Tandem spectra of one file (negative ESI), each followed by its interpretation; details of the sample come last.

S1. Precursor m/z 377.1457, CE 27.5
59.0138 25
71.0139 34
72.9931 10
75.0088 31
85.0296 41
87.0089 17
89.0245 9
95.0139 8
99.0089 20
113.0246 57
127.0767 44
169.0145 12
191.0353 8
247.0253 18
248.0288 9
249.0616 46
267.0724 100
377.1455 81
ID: The ion is C16H25O10-.
Peaks: 377.1455 = C16H25O10- precursor | 267.0724 = C9H15O9- | 249.0616 = C9H13O8- | 191.0353 = C10H7O4- | 169.0145 = C7H5O5- | 127.0767 = C7H11O2- | 113.0246 = C5H5O3- | 99.0089 = C4H3O3- | 95.0139 = C5H3O2- | 89.0245 = C3H5O3- | 87.0089 = C3H3O3- | 85.0296 = C4H5O2- | 75.0088 = C2H3O3- | 72.9931 = C2HO3- | 71.0139 = C3H3O2- | 59.0138 = C2H3O2-

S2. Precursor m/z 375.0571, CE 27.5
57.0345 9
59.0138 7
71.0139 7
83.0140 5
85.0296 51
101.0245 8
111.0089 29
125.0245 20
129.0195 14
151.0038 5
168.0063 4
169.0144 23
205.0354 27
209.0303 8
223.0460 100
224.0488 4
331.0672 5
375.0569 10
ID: The ion is C14H15O12-. Likely class: Organooxygen compounds.
Peaks: 375.0569 = C14H15O12- precursor | 331.0672 = C13H15O10- loss of CO2 | 223.0460 = C7H11O8- | 209.0303 = C6H9O8- | 205.0354 = C7H9O7- | 169.0144 = C7H5O5- | 129.0195 = C5H5O4- | 125.0245 = C6H5O3- | 111.0089 = C5H3O3- | 101.0245 = C4H5O3- | 85.0296 = C4H5O2- | 83.0140 = C4H3O2- | 71.0139 = C3H3O2- | 59.0138 = C2H3O2- | 57.0345 = C3H5O-

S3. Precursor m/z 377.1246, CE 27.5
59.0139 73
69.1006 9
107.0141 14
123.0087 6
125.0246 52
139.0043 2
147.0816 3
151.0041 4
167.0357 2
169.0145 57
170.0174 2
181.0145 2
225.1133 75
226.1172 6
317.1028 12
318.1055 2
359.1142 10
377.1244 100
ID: The ion is C19H21O8-. Likely class: Benzene and substituted derivatives.
Peaks: 377.1244 = C19H21O8- precursor | 359.1142 = C19H19O7- loss of H2O | 317.1028 = C17H17O6- loss of C2H4O2 | 225.1133 = C12H17O4- | 169.0145 = C7H5O5- | 147.0816 = C10H11O- | 125.0246 = C6H5O3- | 59.0139 = C2H3O2-

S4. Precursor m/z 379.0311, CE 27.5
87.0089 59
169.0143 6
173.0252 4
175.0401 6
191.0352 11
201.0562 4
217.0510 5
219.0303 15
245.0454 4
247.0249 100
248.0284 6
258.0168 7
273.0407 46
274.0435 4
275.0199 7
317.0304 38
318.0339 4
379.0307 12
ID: Ion formula probably C16H11O11-.
Peaks: 379.0307 = C16H11O11- precursor | 317.0304 = C15H9O8- loss of CH2O3 | 275.0199 = C13H7O7- | 273.0407 = C14H9O6- | 247.0249 = C12H7O6- | 219.0303 = C11H7O5- | 217.0510 = C12H9O4- | 201.0562 = C12H9O3- | 191.0352 = C10H7O4- | 175.0401 = C10H7O3- | 169.0143 = C7H5O5- | 87.0089 = C3H3O3-

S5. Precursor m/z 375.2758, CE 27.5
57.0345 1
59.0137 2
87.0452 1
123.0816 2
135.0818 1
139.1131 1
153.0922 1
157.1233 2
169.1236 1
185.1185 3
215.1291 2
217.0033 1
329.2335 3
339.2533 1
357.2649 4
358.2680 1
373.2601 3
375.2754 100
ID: Likely formula C20H40O6 ([M-H]-, ion C20H39O6-).
Peaks: 375.2754 = C20H39O6- precursor | 357.2649 = C20H37O5- loss of H2O | 329.2335 = C18H33O5- loss of C2H6O | 215.1291 = C11H19O4- | 185.1185 = C10H17O3- | 169.1236 = C10H17O2- | 157.1233 = C9H17O2- | 153.0922 = C9H13O2- | 139.1131 = C9H15O- | 135.0818 = C9H11O- | 123.0816 = C8H11O- | 87.0452 = C4H7O2- | 59.0137 = C2H3O2- | 57.0345 = C3H5O-

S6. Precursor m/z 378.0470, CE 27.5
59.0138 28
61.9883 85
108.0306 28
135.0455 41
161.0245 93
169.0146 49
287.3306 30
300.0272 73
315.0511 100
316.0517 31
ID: Precursor ion composition C16H12NO10-; no structure assigned.
Peaks: 300.0272 = C15H8O7-• | 169.0146 = C7H5O5- | 161.0245 = C9H5O3- | 135.0455 = C8H7O2- | 59.0138 = C2H3O2-

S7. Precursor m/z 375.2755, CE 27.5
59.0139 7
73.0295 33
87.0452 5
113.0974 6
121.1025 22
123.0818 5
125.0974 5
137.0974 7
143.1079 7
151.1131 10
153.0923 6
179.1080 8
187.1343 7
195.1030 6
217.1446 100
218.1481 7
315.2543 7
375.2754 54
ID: Likely formula C20H40O6 ([M-H]-, ion C20H39O6-).
Peaks: 375.2754 = C20H39O6- precursor | 315.2543 = C18H35O4- loss of C2H4O2 | 217.1446 = C11H21O4- | 195.1030 = C11H15O3- | 187.1343 = C10H19O3- | 179.1080 = C11H15O2- | 153.0923 = C9H13O2- | 151.1131 = C10H15O- | 143.1079 = C8H15O2- | 137.0974 = C9H13O- | 125.0974 = C8H13O- | 123.0818 = C8H11O- | 121.1025 = C9H13- | 113.0974 = C7H13O- | 87.0452 = C4H7O2- | 73.0295 = C3H5O2- | 59.0139 = C2H3O2-

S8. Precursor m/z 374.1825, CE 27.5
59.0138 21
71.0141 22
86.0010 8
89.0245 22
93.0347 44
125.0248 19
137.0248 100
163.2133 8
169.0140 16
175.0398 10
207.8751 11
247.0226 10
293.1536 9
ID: Ion formula probably C17H28NO8-.
Peaks: 175.0398 = C10H7O3- | 169.0140 = C7H5O5- | 137.0248 = C7H5O3- | 125.0248 = C6H5O3- | 93.0347 = C6H5O- | 89.0245 = C3H5O3- | 71.0141 = C3H3O2- | 59.0138 = C2H3O2-

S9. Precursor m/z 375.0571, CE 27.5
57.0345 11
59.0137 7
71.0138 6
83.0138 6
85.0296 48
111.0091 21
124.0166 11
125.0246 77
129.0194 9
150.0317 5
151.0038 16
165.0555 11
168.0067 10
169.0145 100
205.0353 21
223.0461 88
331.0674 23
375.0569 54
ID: The ion is C14H15O12-. Likely class: Organooxygen compounds.
Peaks: 375.0569 = C14H15O12- precursor | 331.0674 = C13H15O10- loss of CO2 | 223.0461 = C7H11O8- | 205.0353 = C7H9O7- | 169.0145 = C7H5O5- | 168.0067 = C7H4O5-• | 165.0555 = C9H9O3- | 129.0194 = C5H5O4- | 125.0246 = C6H5O3- | 124.0166 = C6H4O3-• | 111.0091 = C5H3O3- | 85.0296 = C4H5O2- | 83.0138 = C4H3O2- | 71.0138 = C3H3O2- | 59.0137 = C2H3O2- | 57.0345 = C3H5O-

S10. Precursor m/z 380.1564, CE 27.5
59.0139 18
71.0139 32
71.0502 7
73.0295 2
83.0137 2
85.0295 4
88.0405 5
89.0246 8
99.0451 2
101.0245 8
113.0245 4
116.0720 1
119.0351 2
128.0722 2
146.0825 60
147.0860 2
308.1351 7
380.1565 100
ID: The ion is C15H26NO10-. Likely class: Fatty Acyls.
Peaks: 380.1565 = C15H26NO10- precursor | 308.1351 = C12H22NO8- loss of C3H4O2 | 146.0825 = C6H12NO3- | 128.0722 = C6H10NO2- | 119.0351 = C4H7O4- | 113.0245 = C5H5O3- | 101.0245 = C4H5O3- | 89.0246 = C3H5O3- | 88.0405 = C3H6NO2- | 85.0295 = C4H5O2- | 71.0502 = C4H7O- | 71.0139 = C3H3O2- | 59.0139 = C2H3O2-

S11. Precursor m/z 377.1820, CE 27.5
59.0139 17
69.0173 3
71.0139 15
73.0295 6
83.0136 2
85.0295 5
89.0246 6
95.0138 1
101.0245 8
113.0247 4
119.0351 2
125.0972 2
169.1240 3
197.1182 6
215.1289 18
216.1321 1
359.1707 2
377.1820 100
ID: Likely formula C17H30O9 ([M-H]-, ion C17H29O9-).
Peaks: 377.1820 = C17H29O9- precursor | 359.1707 = C17H27O8- loss of H2O | 215.1289 = C11H19O4- | 197.1182 = C11H17O3- | 169.1240 = C10H17O2- | 125.0972 = C8H13O- | 119.0351 = C4H7O4- | 113.0247 = C5H5O3- | 101.0245 = C4H5O3- | 95.0138 = C5H3O2- | 89.0246 = C3H5O3- | 85.0295 = C4H5O2- | 83.0136 = C4H3O2- | 73.0295 = C3H5O2- | 71.0139 = C3H3O2- | 59.0139 = C2H3O2-

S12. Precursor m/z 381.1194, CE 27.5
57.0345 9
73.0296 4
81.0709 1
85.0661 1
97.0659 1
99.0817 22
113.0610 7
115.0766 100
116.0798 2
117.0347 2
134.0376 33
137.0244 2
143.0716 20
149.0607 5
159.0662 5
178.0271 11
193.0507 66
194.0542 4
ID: Likely formula C18H22O9 ([M-H]-, ion C18H21O9-). Likely class: Cinnamic acids and derivatives.
Peaks: 193.0507 = C10H9O4- | 178.0271 = C9H6O4-• | 159.0662 = C7H11O4- | 149.0607 = C9H9O2- | 143.0716 = C7H11O3- | 134.0376 = C8H6O2-• | 115.0766 = C6H11O2- | 113.0610 = C6H9O2- | 99.0817 = C6H11O- | 57.0345 = C3H5O-

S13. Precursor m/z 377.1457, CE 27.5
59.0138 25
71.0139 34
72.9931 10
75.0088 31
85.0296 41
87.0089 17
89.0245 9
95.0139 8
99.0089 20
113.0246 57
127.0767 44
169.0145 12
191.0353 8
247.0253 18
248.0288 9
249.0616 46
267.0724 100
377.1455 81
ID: The ion is C16H25O10-.
Peaks: 377.1455 = C16H25O10- precursor | 267.0724 = C9H15O9- | 249.0616 = C9H13O8- | 191.0353 = C10H7O4- | 169.0145 = C7H5O5- | 127.0767 = C7H11O2- | 113.0246 = C5H5O3- | 99.0089 = C4H3O3- | 95.0139 = C5H3O2- | 89.0245 = C3H5O3- | 87.0089 = C3H3O3- | 85.0296 = C4H5O2- | 75.0088 = C2H3O3- | 72.9931 = C2HO3- | 71.0139 = C3H3O2- | 59.0138 = C2H3O2-

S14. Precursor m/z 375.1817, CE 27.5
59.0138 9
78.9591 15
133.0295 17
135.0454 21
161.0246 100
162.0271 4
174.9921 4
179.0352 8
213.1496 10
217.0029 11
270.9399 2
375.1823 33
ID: Likely formula C21H28O6 ([M-H]-, ion C21H27O6-). Likely class: Cinnamic acids and derivatives.
Peaks: 375.1823 = C21H27O6- precursor | 213.1496 = C12H21O3- | 179.0352 = C9H7O4- | 161.0246 = C9H5O3- | 135.0454 = C8H7O2- | 133.0295 = C8H5O2- | 59.0138 = C2H3O2-

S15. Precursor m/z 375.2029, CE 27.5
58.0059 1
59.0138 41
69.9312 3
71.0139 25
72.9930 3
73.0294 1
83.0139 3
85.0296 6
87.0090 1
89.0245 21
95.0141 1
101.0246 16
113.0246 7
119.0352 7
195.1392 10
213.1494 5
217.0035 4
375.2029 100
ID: The ion is C18H31O8-.
Peaks: 375.2029 = C18H31O8- precursor | 213.1494 = C12H21O3- | 195.1392 = C12H19O2- | 119.0352 = C4H7O4- | 113.0246 = C5H5O3- | 101.0246 = C4H5O3- | 89.0245 = C3H5O3- | 85.0296 = C4H5O2- | 83.0139 = C4H3O2- | 72.9930 = C2HO3- | 71.0139 = C3H3O2- | 59.0138 = C2H3O2-

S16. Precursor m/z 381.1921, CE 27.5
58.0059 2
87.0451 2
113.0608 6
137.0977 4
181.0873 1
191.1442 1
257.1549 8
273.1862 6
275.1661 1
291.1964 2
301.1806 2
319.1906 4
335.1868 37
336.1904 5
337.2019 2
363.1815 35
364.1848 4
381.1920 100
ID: The ion is C20H29O7-.
Peaks: 381.1920 = C20H29O7- precursor | 363.1815 = C20H27O6- loss of H2O | 337.2019 = C19H29O5- loss of CO2 | 335.1868 = C19H27O5- loss of CH2O2 | 301.1806 = C19H25O3- loss of CH4O4 | 291.1964 = C18H27O3- loss of C2H2O4 | 273.1862 = C18H25O2- | 257.1549 = C17H21O2- | 137.0977 = C9H13O- | 113.0608 = C6H9O2- | 87.0451 = C4H7O2-

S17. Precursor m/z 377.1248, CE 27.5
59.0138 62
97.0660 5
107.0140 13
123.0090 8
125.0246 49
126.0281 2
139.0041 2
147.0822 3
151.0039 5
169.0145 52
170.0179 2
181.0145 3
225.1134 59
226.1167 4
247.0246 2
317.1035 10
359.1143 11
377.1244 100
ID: The ion is C19H21O8-. Likely class: Benzene and substituted derivatives.
Peaks: 377.1244 = C19H21O8- precursor | 359.1143 = C19H19O7- loss of H2O | 317.1035 = C17H17O6- loss of C2H4O2 | 225.1134 = C12H17O4- | 181.0145 = C8H5O5- | 169.0145 = C7H5O5- | 147.0822 = C10H11O- | 125.0246 = C6H5O3- | 97.0660 = C6H9O- | 59.0138 = C2H3O2-

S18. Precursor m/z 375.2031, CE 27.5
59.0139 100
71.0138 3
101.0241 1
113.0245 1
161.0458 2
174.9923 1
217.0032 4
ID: The ion is C18H31O8-.
Peaks: 59.0139 = C2H3O2-

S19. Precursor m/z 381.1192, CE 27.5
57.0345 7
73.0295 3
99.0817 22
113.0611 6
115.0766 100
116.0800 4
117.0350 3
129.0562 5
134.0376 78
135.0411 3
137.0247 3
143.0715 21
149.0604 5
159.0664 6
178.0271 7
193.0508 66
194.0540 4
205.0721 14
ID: Likely formula C18H22O9 ([M-H]-, ion C18H21O9-). Likely class: Cinnamic acids and derivatives.
Peaks: 205.0721 = C8H13O6- | 193.0508 = C10H9O4- | 159.0664 = C7H11O4- | 149.0604 = C9H9O2- | 143.0715 = C7H11O3- | 134.0376 = C8H6O2-• | 129.0562 = C6H9O3- | 115.0766 = C6H11O2- | 113.0611 = C6H9O2- | 99.0817 = C6H11O- | 57.0345 = C3H5O-

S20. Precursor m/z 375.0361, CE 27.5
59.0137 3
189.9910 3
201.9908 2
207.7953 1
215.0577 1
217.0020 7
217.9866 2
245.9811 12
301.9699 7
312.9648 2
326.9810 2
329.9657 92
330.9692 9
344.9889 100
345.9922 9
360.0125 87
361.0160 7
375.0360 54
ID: Likely formula C17H12O10 ([M-H]-, ion C17H11O10-). Likely class: Tannins.

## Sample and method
Study organism: Persicaria chinensis
Instrument: Q Exactive
Title: Reference metabolome of Persicaria chinensis, several tissues, redundant spectra removed
